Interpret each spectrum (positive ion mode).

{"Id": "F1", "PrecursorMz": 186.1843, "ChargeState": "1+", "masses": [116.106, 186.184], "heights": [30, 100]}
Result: Likely formula C11H23NO ([M+H]+, ion C11H24NO+). It comes off at 5.2 min.
Peak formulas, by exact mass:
116.106 C6H14NO+ (loss of C5H10)
186.184 precursor

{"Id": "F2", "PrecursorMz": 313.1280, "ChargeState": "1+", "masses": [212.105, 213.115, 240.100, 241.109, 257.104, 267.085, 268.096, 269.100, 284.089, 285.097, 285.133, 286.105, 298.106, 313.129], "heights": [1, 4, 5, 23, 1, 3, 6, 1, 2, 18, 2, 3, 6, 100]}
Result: Precursor ion composition C16H17N4O3+; no structure assigned. It comes off at 5.1 min.
Peak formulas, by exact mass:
212.105 C14H14NO+
213.115 C14H15NO+•
240.100 C15H14NO2+ (loss of CH3N3O)
284.089 C14H12N4O3+•
285.097 C14H13N4O3+ (loss of C2H4)
285.133 C15H17N4O2+ (loss of CO)
286.105 C14H14N4O3+•
298.106 C15H14N4O3+•
313.129 precursor

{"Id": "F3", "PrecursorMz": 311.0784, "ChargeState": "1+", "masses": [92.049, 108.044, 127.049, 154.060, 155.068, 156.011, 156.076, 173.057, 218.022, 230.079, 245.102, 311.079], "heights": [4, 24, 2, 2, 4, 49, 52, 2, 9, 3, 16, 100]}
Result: Putatively Sulfadimethoxine (C12H14N4O4S, [M+H]+): COc1cc(NS(=O)(=O)c2ccc(N)cc2)nc(OC)n1. It comes off at 3.6 min.
Peak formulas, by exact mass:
92.049 C6H6N+ (piece *c1ccc(N)cc1)
108.044 C6H6NO+
127.049 C5H7N2O2+
154.060 C6H8N3O2+ (piece *Nc1cc(OC)nc(OC)n1)
156.011 C6H6NO2S+ (piece *S(=O)(=O)c1ccc(N)cc1)
156.076 C6H10N3O2+ (piece *Nc1cc(OC)nc(OC)n1)
218.022 C6H8N3O4S+ (piece *S(=O)(=O)Nc1cc(OC)nc(OC)n1)
245.102 C12H13N4O2+ (loss of H2O2S)
311.079 precursor

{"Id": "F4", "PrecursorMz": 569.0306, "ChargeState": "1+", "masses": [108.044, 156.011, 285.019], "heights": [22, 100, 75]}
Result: Ion formula C20H19Cl2N8O4S2+; adduct and structure open. Class: Benzene and substituted derivatives. It comes off at 2.9 min.
Peak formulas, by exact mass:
108.044 C6H6NO+

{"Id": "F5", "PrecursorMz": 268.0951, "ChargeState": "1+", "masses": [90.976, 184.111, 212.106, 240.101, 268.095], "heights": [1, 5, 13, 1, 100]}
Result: Ion formula C16H14NO3+; adduct and structure open. Class: Coumarins and derivatives. It comes off at 5.2 min.
Peak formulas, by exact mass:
184.111 C13H14N+ (loss of C3O3)
212.106 C14H14NO+ (loss of C2O2)
240.101 C15H14NO2+ (loss of CO)
268.095 precursor
Candidates, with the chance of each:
0.30 Coumarin 343, O=C(O)c1cc2cc3c4c(c2oc1=O)CCCN4CCC3 as [M+H-H2O]+
0.04 Cc1cc(=O)oc2c1c(=O)n1c3c(cccc23)CCC1 as [M+H]+
0.66 something else

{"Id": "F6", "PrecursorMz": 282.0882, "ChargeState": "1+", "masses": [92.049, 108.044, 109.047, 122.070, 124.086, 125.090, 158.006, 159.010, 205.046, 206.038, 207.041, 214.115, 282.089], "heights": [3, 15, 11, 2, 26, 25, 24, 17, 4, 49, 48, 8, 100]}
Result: No annotation. It comes off at 2.4 min.

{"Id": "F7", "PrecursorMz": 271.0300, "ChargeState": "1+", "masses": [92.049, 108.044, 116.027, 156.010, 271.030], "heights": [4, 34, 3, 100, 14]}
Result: Neutral formula C9H10N4O2S2 ([M+H]+); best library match sulfamethizole, SMILES Cc1nnc(NS(=O)(=O)c2ccc(N)cc2)s1. Compound class: Benzenoids > Benzene and substituted derivatives. It comes off at 2.5 min.
Peak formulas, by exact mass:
92.049 C6H6N+ (piece *c1ccc(N)cc1)
108.044 C6H6NO+
116.027 C3H6N3S+
156.010 C6H6NO2S+ (piece *S(=O)(=O)c1ccc(N)cc1)
271.030 precursor

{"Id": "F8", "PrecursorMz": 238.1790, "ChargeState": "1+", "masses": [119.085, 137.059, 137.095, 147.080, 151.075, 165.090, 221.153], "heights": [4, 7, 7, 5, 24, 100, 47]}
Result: Ion formula C14H24NO2+; adduct and structure open. It comes off at 5.3 min.
Peak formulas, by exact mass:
137.059 C8H9O2+
137.095 C9H13O+
151.075 C9H11O2+ (loss of C5H13N)
165.090 C10H13O2+ (loss of C4H11N)
221.153 C14H21O2+ (loss of NH3)

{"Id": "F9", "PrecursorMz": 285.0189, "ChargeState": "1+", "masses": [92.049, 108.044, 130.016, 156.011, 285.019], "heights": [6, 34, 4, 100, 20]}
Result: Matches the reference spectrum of Sulfachloropyridazine. Formula C10H9ClN4O2S, ion [M+H]+, structure Nc1ccc(S(=O)(=O)Nc2ccc(Cl)nn2)cc1. It comes off at 2.9 min.
Peak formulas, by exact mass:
92.049 C6H6N+ (piece *c1ccc(N)cc1)
108.044 C6H6NO+
130.016 C4H5ClN3+ (piece *Nc1ccc(Cl)nn1)
156.011 C6H6NO2S+ (piece *S(=O)(=O)c1ccc(N)cc1)
285.019 precursor

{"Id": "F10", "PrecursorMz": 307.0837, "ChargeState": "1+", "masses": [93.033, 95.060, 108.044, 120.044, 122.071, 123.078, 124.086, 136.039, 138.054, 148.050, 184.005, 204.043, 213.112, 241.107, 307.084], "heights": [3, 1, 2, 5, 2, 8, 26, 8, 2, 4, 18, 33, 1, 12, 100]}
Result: Likely formula C13H14N4O3S ([M+H]+, ion C13H15N4O3S+). Class: Benzene and substituted derivatives. It comes off at 2.4 min.
Peak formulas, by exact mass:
93.033 C6H5O+
108.044 C6H6NO+
120.044 C7H6NO+
122.071 C6H8N3+
123.078 C6H9N3+•
124.086 C6H10N3+
136.039 C7H6NO2+
138.054 C7H8NO2+
148.050 C7H6N3O+
184.005 C7H6NO3S+
204.043 C6H10N3O3S+
241.107 C13H13N4O+ (loss of H2O2S)
307.084 precursor
Candidates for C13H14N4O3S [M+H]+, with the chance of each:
0.57 Cc1cc(C)nc(NS(=O)(=O)c2ccc(NC=O)cc2)n1
0.43 something else

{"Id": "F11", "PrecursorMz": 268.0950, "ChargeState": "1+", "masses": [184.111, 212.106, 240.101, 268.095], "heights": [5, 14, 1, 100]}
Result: Ion formula C16H14NO3+; adduct and structure open. Class: Coumarins and derivatives. It comes off at 4.8 min.
Peak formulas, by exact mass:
184.111 C13H14N+ (loss of C3O3)
212.106 C14H14NO+ (loss of C2O2)
240.101 C15H14NO2+ (loss of CO)
268.095 precursor
Candidates, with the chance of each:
0.30 Coumarin 343, O=C(O)c1cc2cc3c4c(c2oc1=O)CCCN4CCC3 as [M+H-H2O]+
0.04 Cc1cc(=O)oc2c1c(=O)n1c3c(cccc23)CCC1 as [M+H]+
0.66 something else

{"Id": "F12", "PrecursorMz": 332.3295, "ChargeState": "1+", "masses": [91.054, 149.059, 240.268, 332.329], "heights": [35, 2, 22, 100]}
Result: [M]+ of C23H42N: Benzyl-dimethyl-tetradecylammonium, CCCCCCCCCCCCCC[N+](C)(C)Cc1ccccc1, or an isomer much like it. Class: Benzene and substituted derivatives. It comes off at 5.3 min.
Peak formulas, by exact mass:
91.054 C7H7+
240.268 C16H34N+ (loss of C7H8)
332.329 precursor
Candidates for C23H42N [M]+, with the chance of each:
0.98 Benzyl-dimethyl-tetradecylammonium, CCCCCCCCCCCCCC[N+](C)(C)Cc1ccccc1
0.02 something else

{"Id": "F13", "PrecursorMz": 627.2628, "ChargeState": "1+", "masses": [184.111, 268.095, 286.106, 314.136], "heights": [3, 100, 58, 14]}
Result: Ion formula C36H39N2O8+; adduct and structure open. It comes off at 5.0 min.
Peak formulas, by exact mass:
268.095 C16H14NO3+
286.106 C16H16NO4+
314.136 C18H20NO4+
Candidates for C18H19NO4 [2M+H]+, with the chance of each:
0.30 Coumarin 314, CCOC(=O)c1cc2cc3c4c(c2oc1=O)CCCN4CCC3
0.70 something else

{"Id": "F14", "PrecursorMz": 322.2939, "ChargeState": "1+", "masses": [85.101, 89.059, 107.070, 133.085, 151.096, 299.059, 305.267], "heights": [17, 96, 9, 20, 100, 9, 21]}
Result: Likely formula C17H36O4 ([M+NH4]+, ion C17H40NO4+). Class: Organooxygen compounds. It comes off at 5.5 min.
Peak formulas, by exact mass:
85.101 C6H13+
107.070 C4H11O3+
151.096 C6H15O4+
305.267 C17H37O4+ (loss of NH3)
Candidates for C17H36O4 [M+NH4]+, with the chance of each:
0.54 2-[2-(2-undecoxyethoxy)ethoxy]ethanol, CCCCCCCCCCCOCCOCCOCCO
0.07 2-[2-[2-(9-methyldecoxy)ethoxy]ethoxy]ethanol, CC(C)CCCCCCCCOCCOCCOCCO
0.39 something else

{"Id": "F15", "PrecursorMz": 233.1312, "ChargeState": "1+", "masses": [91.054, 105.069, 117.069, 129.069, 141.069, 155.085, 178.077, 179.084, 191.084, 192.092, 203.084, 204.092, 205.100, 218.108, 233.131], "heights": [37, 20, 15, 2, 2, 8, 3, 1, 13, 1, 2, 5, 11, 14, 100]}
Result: Ion formula C18H17+; adduct and structure open. It comes off at 4.0 min.
Peak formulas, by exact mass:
91.054 C7H7+
105.069 C8H9+
117.069 C9H9+
129.069 C10H9+
141.069 C11H9+ (loss of C7H8)
155.085 C12H11+ (loss of C6H6)
191.084 C15H11+ (loss of C3H6)
203.084 C16H11+ (loss of C2H6)
204.092 C16H12+•
205.100 C16H13+ (loss of C2H4)
218.108 C17H14+•
233.131 precursor

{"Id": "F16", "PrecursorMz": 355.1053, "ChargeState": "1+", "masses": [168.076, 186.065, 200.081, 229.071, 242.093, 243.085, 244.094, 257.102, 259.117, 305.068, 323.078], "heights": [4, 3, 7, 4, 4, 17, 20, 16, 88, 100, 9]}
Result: Likely formula C14H18N4O5S ([M+H]+, ion C14H19N4O5S+). It comes off at 4.0 min.
Peak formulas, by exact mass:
200.081 C11H10N3O+
243.085 C12H11N4O2+
244.094 C12H12N4O2+•
257.102 C13H13N4O2+ (loss of CH6O3S)
259.117 C13H15N4O2+ (loss of CH4O3S)
305.068 C13H13N4O3S+ (loss of CH6O2)
323.078 C13H15N4O4S+ (loss of CH4O)

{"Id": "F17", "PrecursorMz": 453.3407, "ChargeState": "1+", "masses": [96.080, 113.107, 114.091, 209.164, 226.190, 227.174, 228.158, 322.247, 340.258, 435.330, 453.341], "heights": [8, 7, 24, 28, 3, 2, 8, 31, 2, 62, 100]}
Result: Ion formula C24H45N4O4+; adduct and structure open. It comes off at 2.7 min.
Peak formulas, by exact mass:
96.080 C6H10N+
113.107 C6H13N2+
114.091 C6H12NO+
209.164 C12H21N2O+
226.190 C12H24N3O+
228.158 C12H22NO3+
322.247 C18H32N3O2+
435.330 C24H43N4O3+ (loss of H2O)
453.341 precursor

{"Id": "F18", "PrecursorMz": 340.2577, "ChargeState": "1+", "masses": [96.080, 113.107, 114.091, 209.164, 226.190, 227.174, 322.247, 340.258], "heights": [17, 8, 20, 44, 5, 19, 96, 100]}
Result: Likely formula C18H33N3O3 ([M+H]+, ion C18H34N3O3+). Class: Lactams. It comes off at 2.3 min.
Peak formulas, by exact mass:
96.080 C6H10N+
113.107 C6H13N2+
114.091 C6H12NO+
209.164 C12H21N2O+
226.190 C12H24N3O+
227.174 C12H23N2O2+
322.247 C18H32N3O2+ (loss of H2O)
340.258 precursor
Candidates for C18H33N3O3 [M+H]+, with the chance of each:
0.58 O=C1CCCCCNC(=O)CCCCCNC(=O)CCCCCN1
0.42 something else

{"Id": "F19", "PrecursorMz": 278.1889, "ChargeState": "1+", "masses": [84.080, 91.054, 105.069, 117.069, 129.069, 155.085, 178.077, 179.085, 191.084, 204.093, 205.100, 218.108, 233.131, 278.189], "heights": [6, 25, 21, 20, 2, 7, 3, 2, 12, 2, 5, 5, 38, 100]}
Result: Neutral formula C20H23N ([M+H]+); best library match Amitriptyline, SMILES CN(C)CCC=C1c2ccccc2CCc2ccccc21. It comes off at 4.2 min.
Peak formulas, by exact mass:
84.080 C5H10N+
91.054 C7H7+ benzyl/tropylium
105.069 C8H9+
117.069 C9H9+
129.069 C10H9+
155.085 C12H11+
179.085 C14H11+ (loss of C6H13N)
191.084 C15H11+ (loss of C5H13N)
205.100 C16H13+ (piece *C=C1c2ccccc2CCc2ccccc21)
218.108 C17H14+•
233.131 C18H17+ (loss of C2H7N)
278.189 precursor

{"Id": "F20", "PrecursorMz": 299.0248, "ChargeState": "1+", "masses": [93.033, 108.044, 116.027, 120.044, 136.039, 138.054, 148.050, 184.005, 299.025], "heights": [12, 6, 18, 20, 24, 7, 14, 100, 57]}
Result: Likely formula C10H10N4O3S2 ([M+H]+, ion C10H11N4O3S2+). Class: Benzene and substituted derivatives. It comes off at 2.7 min.
Peak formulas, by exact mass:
93.033 C6H5O+
108.044 C6H6NO+
116.027 C3H6N3S+
120.044 C7H6NO+
136.039 C7H6NO2+
138.054 C7H8NO2+
148.050 C7H6N3O+
184.005 C7H6NO3S+
299.025 precursor
Candidates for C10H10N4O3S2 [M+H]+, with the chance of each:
0.22 Cc1nnc(NS(=O)(=O)c2ccc(NC=O)cc2)s1 (in silico)
0.78 something else

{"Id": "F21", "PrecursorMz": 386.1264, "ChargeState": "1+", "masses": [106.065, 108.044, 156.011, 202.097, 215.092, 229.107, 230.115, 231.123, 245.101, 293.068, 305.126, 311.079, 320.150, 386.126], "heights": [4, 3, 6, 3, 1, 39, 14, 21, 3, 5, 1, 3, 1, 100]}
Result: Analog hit: Sulfapyrazole | Cc1cc(NS(=O)(=O)c2ccc(N)cc2)n(-c2ccccc2)n1 | [M+H]+ | delta +57.0215 | +C2H3NO. So [M+H]+ of C18H19N5O3S. The formula is firmer than the structure. It comes off at 4.9 min.
Peak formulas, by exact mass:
106.065 C7H8N+
108.044 C6H6NO+
156.011 C6H6NO2S+
202.097 C11H12N3O+
215.092 C11H11N4O+
229.107 C12H13N4O+
231.123 C12H15N4O+
293.068 C12H13N4O3S+ (loss of C6H7N)
386.126 precursor

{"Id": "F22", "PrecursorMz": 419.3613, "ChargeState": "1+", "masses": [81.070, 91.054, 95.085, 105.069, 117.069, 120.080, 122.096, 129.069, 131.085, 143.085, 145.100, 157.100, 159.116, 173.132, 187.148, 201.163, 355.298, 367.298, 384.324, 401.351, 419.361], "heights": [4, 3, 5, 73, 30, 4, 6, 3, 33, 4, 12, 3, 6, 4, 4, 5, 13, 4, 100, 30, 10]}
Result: Likely formula C26H46N2O2 ([M+H]+, ion C26H47N2O2+). It comes off at 4.9 min.
Peak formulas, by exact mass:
95.085 C7H11+
105.069 C8H9+
117.069 C9H9+
122.096 C8H12N+
131.085 C10H11+
143.085 C11H11+
145.100 C11H13+
159.116 C12H15+
187.148 C14H19+
201.163 C15H21+
355.298 C25H39O+ (loss of CH8N2O)
384.324 C26H42NO+ (loss of H2O + NH3)
401.351 C26H45N2O+ (loss of H2O)
419.361 precursor

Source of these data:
Instrument: Q Exactive
Method: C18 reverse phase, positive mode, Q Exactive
Run type: pooled QC
Study: Soil DOM
MassIVE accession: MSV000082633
